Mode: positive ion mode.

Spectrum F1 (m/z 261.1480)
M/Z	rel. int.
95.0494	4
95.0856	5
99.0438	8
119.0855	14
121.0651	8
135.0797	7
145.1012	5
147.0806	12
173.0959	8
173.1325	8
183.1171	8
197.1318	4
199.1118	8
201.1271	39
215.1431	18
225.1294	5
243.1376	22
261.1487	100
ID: Ion formula C16H21O3+; adduct and structure open. Confidence 1.00. Retention 5.3 min.
Assigned peaks: m/z 95.0494 C6H7O+; m/z 95.0856 C7H11+; m/z 99.0438 C5H7O2+; m/z 119.0855 C9H11+; m/z 121.0651 C8H9O+; m/z 135.0797 C9H11O+; m/z 145.1012 C11H13+; m/z 147.0806 C10H11O+; m/z 173.0959 C12H13O+ loss of C4H8O2; m/z 173.1325 C13H17+ loss of C3H4O3; m/z 183.1171 C14H15+ loss of C2H6O3; m/z 197.1318 C15H17+ loss of CH2O2 + H2O; m/z 199.1118 C14H15O+ loss of C2H6O2; m/z 201.1271 C14H17O+ loss of C2H4O2; m/z 215.1431 C15H19O+ loss of CH2O2; m/z 243.1376 C16H19O2+ loss of H2O; m/z 261.1487 C16H21O3+ (precursor)

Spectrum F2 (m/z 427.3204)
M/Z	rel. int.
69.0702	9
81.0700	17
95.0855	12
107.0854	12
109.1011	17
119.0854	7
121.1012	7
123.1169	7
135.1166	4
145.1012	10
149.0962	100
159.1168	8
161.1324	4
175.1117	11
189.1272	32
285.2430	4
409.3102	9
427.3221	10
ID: Ion formula C28H43O3+; adduct and structure open. Confidence 1.00. Retention 5.4 min.
Assigned peaks: m/z 69.0702 C5H9+; m/z 81.0700 C6H9+; m/z 95.0855 C7H11+; m/z 107.0854 C8H11+; m/z 109.1011 C8H13+; m/z 119.0854 C9H11+; m/z 121.1012 C9H13+; m/z 123.1169 C9H15+; m/z 135.1166 C10H15+; m/z 145.1012 C11H13+; m/z 149.0962 C10H13O+; m/z 159.1168 C12H15+; m/z 161.1324 C12H17+; m/z 175.1117 C12H15O+; m/z 189.1272 C13H17O+; m/z 285.2430 C17H33O3+; m/z 409.3102 C28H41O2+ loss of H2O; m/z 427.3221 C28H43O3+ (precursor)

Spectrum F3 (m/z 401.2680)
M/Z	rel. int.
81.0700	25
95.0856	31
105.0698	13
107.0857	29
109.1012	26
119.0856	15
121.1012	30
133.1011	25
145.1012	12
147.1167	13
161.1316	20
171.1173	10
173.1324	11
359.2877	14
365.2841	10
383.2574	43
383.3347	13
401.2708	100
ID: Ion formula C25H37O4+; adduct and structure open. Confidence 0.99. Retention 5.3 min.
Assigned peaks: m/z 81.0700 C6H9+; m/z 95.0856 C7H11+; m/z 105.0698 C8H9+; m/z 107.0857 C8H11+; m/z 109.1012 C8H13+; m/z 119.0856 C9H11+; m/z 121.1012 C9H13+; m/z 133.1011 C10H13+; m/z 145.1012 C11H13+; m/z 147.1167 C11H15+; m/z 161.1316 C12H17+; m/z 171.1173 C13H15+; m/z 173.1324 C13H17+; m/z 383.2574 C25H35O3+ loss of H2O; m/z 401.2708 C25H37O4+ (precursor)

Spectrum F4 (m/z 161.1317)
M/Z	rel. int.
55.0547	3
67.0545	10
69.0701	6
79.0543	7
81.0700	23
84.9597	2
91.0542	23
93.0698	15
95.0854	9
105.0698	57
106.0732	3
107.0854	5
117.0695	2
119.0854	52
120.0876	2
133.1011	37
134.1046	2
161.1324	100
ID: Ion formula C12H17+; adduct and structure open. Confidence 0.99. Retention 5.1 min.
Assigned peaks: m/z 55.0547 C4H7+; m/z 67.0545 C5H7+ loss of C7H10; m/z 69.0701 C5H9+ loss of C7H8; m/z 79.0543 C6H7+ loss of C6H10; m/z 81.0700 C6H9+ loss of C6H8; m/z 91.0542 C7H7+ loss of C5H10; m/z 93.0698 C7H9+ loss of C5H8; m/z 95.0854 C7H11+ loss of C5H6; m/z 105.0698 C8H9+ loss of C4H8; m/z 107.0854 C8H11+ loss of C4H6; m/z 119.0854 C9H11+ loss of C3H6; m/z 133.1011 C10H13+ loss of C2H4; m/z 161.1324 C12H17+ (precursor)

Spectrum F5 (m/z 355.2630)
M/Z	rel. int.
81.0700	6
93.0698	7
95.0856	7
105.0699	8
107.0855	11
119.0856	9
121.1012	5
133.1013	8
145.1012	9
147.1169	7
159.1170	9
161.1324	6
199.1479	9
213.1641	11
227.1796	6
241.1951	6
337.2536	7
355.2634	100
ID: Ion formula C24H35O2+; adduct and structure open. Confidence 1.00. Retention 5.5 min.
Assigned peaks: m/z 81.0700 C6H9+; m/z 93.0698 C7H9+; m/z 95.0856 C7H11+; m/z 105.0699 C8H9+; m/z 107.0855 C8H11+; m/z 119.0856 C9H11+; m/z 121.1012 C9H13+; m/z 133.1013 C10H13+; m/z 145.1012 C11H13+; m/z 147.1169 C11H15+; m/z 159.1170 C12H15+; m/z 161.1324 C12H17+; m/z 199.1479 C15H19+; m/z 213.1641 C16H21+; m/z 227.1796 C17H23+; m/z 241.1951 C18H25+; m/z 337.2536 C24H33O+ loss of H2O; m/z 355.2634 C24H35O2+ (precursor)

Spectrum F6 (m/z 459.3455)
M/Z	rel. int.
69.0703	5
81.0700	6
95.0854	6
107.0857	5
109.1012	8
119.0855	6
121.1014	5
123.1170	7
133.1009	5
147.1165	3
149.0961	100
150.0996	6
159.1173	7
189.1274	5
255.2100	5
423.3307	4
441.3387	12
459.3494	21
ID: Tentative composition C29H47O4+. Confidence 0.52. Retention 5.6 min.
Assigned peaks: m/z 69.0703 C5H9+; m/z 81.0700 C6H9+; m/z 95.0854 C7H11+; m/z 107.0857 C8H11+; m/z 109.1012 C8H13+; m/z 119.0855 C9H11+; m/z 121.1014 C9H13+; m/z 123.1170 C9H15+; m/z 133.1009 C10H13+; m/z 149.0961 C10H13O+; m/z 159.1173 C12H15+; m/z 189.1274 C13H17O+; m/z 255.2100 C19H27+; m/z 459.3494 C29H47O4+ (precursor)

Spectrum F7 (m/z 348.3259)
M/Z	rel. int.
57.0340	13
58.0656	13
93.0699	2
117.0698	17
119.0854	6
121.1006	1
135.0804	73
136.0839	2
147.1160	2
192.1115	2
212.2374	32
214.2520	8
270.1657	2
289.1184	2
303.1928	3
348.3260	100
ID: Ion formula C23H42NO+; adduct and structure open. Confidence 1.00. Retention 5.6 min.
Assigned peaks: m/z 57.0340 C3H5O+; m/z 58.0656 C3H8N+; m/z 117.0698 C9H9+; m/z 119.0854 C9H11+; m/z 135.0804 C9H11O+; m/z 212.2374 C14H30N+; m/z 214.2520 C14H32N+; m/z 348.3260 C23H42NO+ (precursor)

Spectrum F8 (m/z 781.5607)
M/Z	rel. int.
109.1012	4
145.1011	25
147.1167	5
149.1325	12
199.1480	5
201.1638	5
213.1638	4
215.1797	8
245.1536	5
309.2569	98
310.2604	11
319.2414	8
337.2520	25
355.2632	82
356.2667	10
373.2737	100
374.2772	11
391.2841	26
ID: Ion formula C48H77O8+; adduct and structure open. Confidence 1.00. Retention 5.4 min.
Assigned peaks: m/z 109.1012 C8H13+; m/z 145.1011 C11H13+; m/z 147.1167 C11H15+; m/z 149.1325 C11H17+; m/z 199.1480 C15H19+; m/z 201.1638 C15H21+; m/z 213.1638 C16H21+; m/z 215.1797 C16H23+; m/z 245.1536 C16H21O2+; m/z 309.2569 C23H33+; m/z 319.2414 C24H31+; m/z 337.2520 C24H33O+; m/z 355.2632 C24H35O2+; m/z 373.2737 C24H37O3+; m/z 391.2841 C24H39O4+

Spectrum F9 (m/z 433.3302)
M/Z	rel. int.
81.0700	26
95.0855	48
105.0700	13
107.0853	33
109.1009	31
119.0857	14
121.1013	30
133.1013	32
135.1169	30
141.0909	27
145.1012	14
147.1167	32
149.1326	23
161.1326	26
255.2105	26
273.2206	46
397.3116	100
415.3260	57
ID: Ion formula C27H45O4+; adduct and structure open. Confidence 1.00. Retention 5.6 min.
Assigned peaks: m/z 81.0700 C6H9+; m/z 95.0855 C7H11+; m/z 105.0700 C8H9+; m/z 107.0853 C8H11+; m/z 109.1009 C8H13+; m/z 119.0857 C9H11+; m/z 121.1013 C9H13+; m/z 133.1013 C10H13+; m/z 135.1169 C10H15+; m/z 141.0909 C8H13O2+; m/z 145.1012 C11H13+; m/z 147.1167 C11H15+; m/z 149.1326 C11H17+; m/z 161.1326 C12H17+; m/z 255.2105 C19H27+; m/z 273.2206 C19H29O+; m/z 397.3116 C27H41O2+ loss of 2 H2O
Ranked candidates: 3beta,4beta-dihydroxycholest-5-en-26-oate, CC(CCCC(C)C1CCC2C3CC=C4C(O)C(O)CCC4(C)C3CCC12C)C(=O)O as [M+H]+: 5%; trihydroxycholestanoic acid, CC(CCCC(C)C1CCC2C3C(O)CC4CC(O)CCC4(C)C3CC(O)C12C)C(=O)O as [M+H-H2O]+: 4%; CC(CCCC(C)C1CC(O)C2C3C(O)CC4CC(O)CCC4(C)C3CCC12C)C(=O)O as [M+H-H2O]+: 3%; CC(CCCC(C)C1C(O)CC2C3C(O)CC4CC(O)CCC4(C)C3CCC21C)C(=O)O as [M+H-H2O]+: 3%; none of these: 85%

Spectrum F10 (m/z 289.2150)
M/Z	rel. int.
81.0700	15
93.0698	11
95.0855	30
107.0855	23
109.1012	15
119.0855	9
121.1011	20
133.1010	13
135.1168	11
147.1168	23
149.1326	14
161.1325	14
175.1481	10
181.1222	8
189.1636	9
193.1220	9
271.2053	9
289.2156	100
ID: Ion formula C19H29O2+; adduct and structure open. Confidence 1.00. Retention 5.1 min.
Assigned peaks: m/z 81.0700 C6H9+; m/z 93.0698 C7H9+; m/z 95.0855 C7H11+; m/z 107.0855 C8H11+; m/z 109.1012 C8H13+; m/z 119.0855 C9H11+; m/z 121.1011 C9H13+; m/z 133.1010 C10H13+; m/z 135.1168 C10H15+; m/z 147.1168 C11H15+; m/z 149.1326 C11H17+; m/z 161.1325 C12H17+; m/z 175.1481 C13H19+; m/z 181.1222 C11H17O2+; m/z 189.1636 C14H21+; m/z 193.1220 C12H17O2+ loss of C7H12; m/z 271.2053 C19H27O+ loss of H2O; m/z 289.2156 C19H29O2+ (precursor)

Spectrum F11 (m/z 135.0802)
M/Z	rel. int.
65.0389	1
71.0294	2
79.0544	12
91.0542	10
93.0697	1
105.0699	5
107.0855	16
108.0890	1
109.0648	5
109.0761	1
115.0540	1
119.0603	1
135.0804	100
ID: Ion formula C9H11O+; adduct and structure open. Confidence 1.00. Retention 5.5 min.
Assigned peaks: m/z 65.0389 C5H5+ loss of C4H6O; m/z 79.0544 C6H7+ loss of C3H4O; m/z 91.0542 C7H7+ loss of C2H4O; m/z 105.0699 C8H9+ loss of CH2O; m/z 107.0855 C8H11+ loss of CO; m/z 109.0648 C7H9O+ loss of C2H2; m/z 135.0804 C9H11O+ (precursor)

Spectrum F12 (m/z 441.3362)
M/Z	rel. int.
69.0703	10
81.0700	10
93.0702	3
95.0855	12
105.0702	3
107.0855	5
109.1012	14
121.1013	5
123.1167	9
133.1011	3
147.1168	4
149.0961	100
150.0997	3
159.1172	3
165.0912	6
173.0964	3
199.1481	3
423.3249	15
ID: Ion formula C29H45O3+; adduct and structure open. Confidence 1.00. Retention 5.5 min.
Assigned peaks: m/z 69.0703 C5H9+; m/z 81.0700 C6H9+; m/z 95.0855 C7H11+; m/z 107.0855 C8H11+; m/z 109.1012 C8H13+; m/z 121.1013 C9H13+; m/z 123.1167 C9H15+; m/z 149.0961 C10H13O+; m/z 165.0912 C10H13O2+; m/z 423.3249 C29H43O2+ loss of H2O

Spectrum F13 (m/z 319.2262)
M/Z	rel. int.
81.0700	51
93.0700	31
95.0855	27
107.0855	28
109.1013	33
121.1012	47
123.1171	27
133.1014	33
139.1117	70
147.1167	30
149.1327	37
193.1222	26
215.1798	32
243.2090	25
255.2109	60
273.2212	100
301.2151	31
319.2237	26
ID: Ion formula C20H31O3+; adduct and structure open. Class: Prenol lipids. Confidence 1.00. Retention 5.6 min.
Assigned peaks: m/z 81.0700 C6H9+; m/z 93.0700 C7H9+; m/z 95.0855 C7H11+; m/z 107.0855 C8H11+; m/z 109.1013 C8H13+; m/z 121.1012 C9H13+; m/z 123.1171 C9H15+; m/z 133.1014 C10H13+; m/z 139.1117 C9H15O+; m/z 147.1167 C11H15+; m/z 149.1327 C11H17+; m/z 193.1222 C12H17O2+; m/z 215.1798 C16H23+; m/z 255.2109 C19H27+ loss of CH2O2 + H2O; m/z 273.2212 C19H29O+ loss of CH2O2; m/z 301.2151 C20H29O2+ loss of H2O; m/z 319.2237 C20H31O3+ (precursor)

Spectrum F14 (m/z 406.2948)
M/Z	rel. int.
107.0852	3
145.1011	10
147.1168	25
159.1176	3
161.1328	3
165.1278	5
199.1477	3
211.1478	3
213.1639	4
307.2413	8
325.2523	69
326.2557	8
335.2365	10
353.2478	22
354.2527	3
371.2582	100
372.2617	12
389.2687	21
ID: Ion formula C24H40NO4+; adduct and structure open. Confidence 1.00. Retention 5.5 min.
Assigned peaks: m/z 145.1011 C11H13+; m/z 147.1168 C11H15+; m/z 165.1278 C11H17O+; m/z 213.1639 C16H21+; m/z 307.2413 C23H31+ loss of CH9NO4; m/z 325.2523 C23H33O+ loss of CH7NO3; m/z 335.2365 C24H31O+ loss of H9NO3; m/z 353.2478 C24H33O2+ loss of 2 H2O + NH3; m/z 371.2582 C24H35O3+ loss of H2O + NH3; m/z 389.2687 C24H37O4+ loss of NH3

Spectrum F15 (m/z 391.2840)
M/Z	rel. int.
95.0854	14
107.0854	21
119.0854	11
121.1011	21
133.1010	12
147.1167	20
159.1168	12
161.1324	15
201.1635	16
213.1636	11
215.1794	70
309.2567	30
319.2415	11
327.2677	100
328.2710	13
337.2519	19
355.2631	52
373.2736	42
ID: [M+H]+ of 12-Ketolithocholic acid (C24H38O4); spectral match. OC1CCC2(C)C(CCC3C2CC(=O)C2(C)C(C(C)CCC(=O)O)CCC32)C1 No standard was run, so an isomer is possible. Retention 5.2 min.
Assigned peaks: m/z 95.0854 C7H11+; m/z 107.0854 C8H11+; m/z 119.0854 C9H11+; m/z 121.1011 C9H13+; m/z 133.1010 C10H13+; m/z 147.1167 C11H15+; m/z 159.1168 C12H15+; m/z 161.1324 C12H17+; m/z 201.1635 C15H21+; m/z 213.1636 C16H21+; m/z 215.1794 C16H23+; m/z 309.2567 C23H33+ loss of CH6O4; m/z 319.2415 C24H31+ loss of H8O4; m/z 327.2677 C23H35O+ loss of CH2O2 + H2O; m/z 337.2519 C24H33O+ loss of 3 H2O; m/z 355.2631 C24H35O2+ loss of 2 H2O; m/z 373.2736 C24H37O3+ loss of H2O

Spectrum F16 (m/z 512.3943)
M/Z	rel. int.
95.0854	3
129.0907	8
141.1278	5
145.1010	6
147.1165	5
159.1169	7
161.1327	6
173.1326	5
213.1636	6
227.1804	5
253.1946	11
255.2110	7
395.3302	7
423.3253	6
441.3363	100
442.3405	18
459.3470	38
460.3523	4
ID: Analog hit: trihydroxycholestanoic acid | CC(CCCC(C)C1CCC2C3C(O)CC4CC(O)CCC4(C)C3CC(O)C12C)C(=O)O | [M+NH4]+ | delta +44.0262 | +C2H4O. So [M+NH4]+ of C29H50O6. The scaffold is a hypothesis. Retention 5.6 min.
Assigned peaks: m/z 95.0854 C7H11+; m/z 141.1278 C9H17O+; m/z 145.1010 C11H13+; m/z 147.1165 C11H15+; m/z 159.1169 C12H15+; m/z 161.1327 C12H17+; m/z 173.1326 C13H17+; m/z 213.1636 C16H21+; m/z 227.1804 C17H23+; m/z 253.1946 C19H25+; m/z 255.2110 C19H27+; m/z 423.3253 C29H43O2+ loss of H11NO4; m/z 441.3363 C29H45O3+ loss of H9NO3; m/z 459.3470 C29H47O4+ loss of 2 H2O + NH3

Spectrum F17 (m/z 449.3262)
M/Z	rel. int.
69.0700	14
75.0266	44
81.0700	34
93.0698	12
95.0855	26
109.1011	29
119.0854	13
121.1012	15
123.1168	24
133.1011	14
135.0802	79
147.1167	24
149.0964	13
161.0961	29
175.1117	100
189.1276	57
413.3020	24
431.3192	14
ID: Tentative composition C27H45O5+. Confidence 0.76. Retention 5.4 min.
Assigned peaks: m/z 69.0700 C5H9+; m/z 81.0700 C6H9+; m/z 93.0698 C7H9+; m/z 95.0855 C7H11+; m/z 109.1011 C8H13+; m/z 119.0854 C9H11+; m/z 121.1012 C9H13+; m/z 123.1168 C9H15+; m/z 133.1011 C10H13+; m/z 135.0802 C9H11O+; m/z 147.1167 C11H15+; m/z 149.0964 C10H13O+; m/z 161.0961 C11H13O+; m/z 175.1117 C12H15O+; m/z 189.1276 C13H17O+

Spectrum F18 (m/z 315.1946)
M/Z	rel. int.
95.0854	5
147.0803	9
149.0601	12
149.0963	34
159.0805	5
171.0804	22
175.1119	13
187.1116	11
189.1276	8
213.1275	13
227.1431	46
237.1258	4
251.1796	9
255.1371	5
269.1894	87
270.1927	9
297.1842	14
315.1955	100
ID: Ion C20H27O3+, likely [M+H]+ of C20H26O3; structure open. Confidence 0.96. Retention 5.6 min.
Assigned peaks: m/z 95.0854 C7H11+; m/z 147.0803 C10H11O+; m/z 149.0601 C9H9O2+; m/z 149.0963 C10H13O+; m/z 159.0805 C11H11O+; m/z 171.0804 C12H11O+; m/z 175.1119 C12H15O+; m/z 187.1116 C13H15O+; m/z 189.1276 C13H17O+; m/z 213.1275 C15H17O+; m/z 227.1431 C16H19O+ loss of C4H8O2; m/z 251.1796 C19H23+ loss of CH2O2 + H2O; m/z 255.1371 C17H19O2+ loss of C3H8O; m/z 269.1894 C19H25O+ loss of CH2O2; m/z 297.1842 C20H25O2+ loss of H2O; m/z 315.1955 C20H27O3+ (precursor)

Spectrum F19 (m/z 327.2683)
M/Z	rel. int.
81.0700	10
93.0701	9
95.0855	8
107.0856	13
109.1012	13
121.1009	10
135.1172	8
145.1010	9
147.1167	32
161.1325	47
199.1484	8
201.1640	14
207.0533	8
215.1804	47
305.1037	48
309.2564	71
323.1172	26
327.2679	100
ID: Ion formula C23H35O+; adduct and structure open. Class: Steroids and steroid derivatives. Confidence 0.98. Retention 5.5 min.
Assigned peaks: m/z 81.0700 C6H9+; m/z 93.0701 C7H9+; m/z 95.0855 C7H11+; m/z 107.0856 C8H11+; m/z 109.1012 C8H13+; m/z 121.1009 C9H13+; m/z 135.1172 C10H15+; m/z 145.1010 C11H13+; m/z 147.1167 C11H15+; m/z 161.1325 C12H17+; m/z 199.1484 C15H19+; m/z 201.1640 C15H21+; m/z 309.2564 C23H33+ loss of H2O; m/z 327.2679 C23H35O+ (precursor)
Ranked candidates: C=C1C=CCC23CCC4C(CCC5CC(O)CCC54C)C2CCC13 as [M+H]+: 17%; C#CC(C)C1CCC2C3CC=C4CC(O)CCC4(C)C3CCC12C as [M+H]+: 9%; CC1CC(O)CC2CCC3=C4CCC5CCCCC5C4=CCC3C12 as [M+H]+: 5%; C=C=CC(O)C1CCC2C3CCC4CC(O)CCC4(C)C3CCC12C as [M+H-H2O]+: 4%; none of these: 65%

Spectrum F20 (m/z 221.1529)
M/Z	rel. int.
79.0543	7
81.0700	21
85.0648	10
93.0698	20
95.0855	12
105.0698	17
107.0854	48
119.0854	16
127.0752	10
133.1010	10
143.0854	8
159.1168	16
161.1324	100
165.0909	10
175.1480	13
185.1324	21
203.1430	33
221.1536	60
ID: Ion C14H21O2+, likely [M+H]+ of C14H20O2; structure open. Confidence 0.86. Retention 5.1 min.
Assigned peaks: m/z 79.0543 C6H7+; m/z 81.0700 C6H9+; m/z 85.0648 C5H9O+; m/z 93.0698 C7H9+; m/z 95.0855 C7H11+; m/z 105.0698 C8H9+; m/z 107.0854 C8H11+; m/z 119.0854 C9H11+; m/z 127.0752 C7H11O2+ loss of C7H10; m/z 133.1010 C10H13+ loss of C4H8O2; m/z 143.0854 C11H11+ loss of C3H10O2; m/z 159.1168 C12H15+ loss of C2H6O2; m/z 161.1324 C12H17+ loss of C2H4O2; m/z 165.0909 C10H13O2+ loss of C4H8; m/z 175.1480 C13H19+ loss of CH2O2; m/z 185.1324 C14H17+ loss of 2 H2O; m/z 203.1430 C14H19O+ loss of H2O; m/z 221.1536 C14H21O2+ (precursor)

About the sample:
Source: Rattus norvegicus
Acquired on: maXis
This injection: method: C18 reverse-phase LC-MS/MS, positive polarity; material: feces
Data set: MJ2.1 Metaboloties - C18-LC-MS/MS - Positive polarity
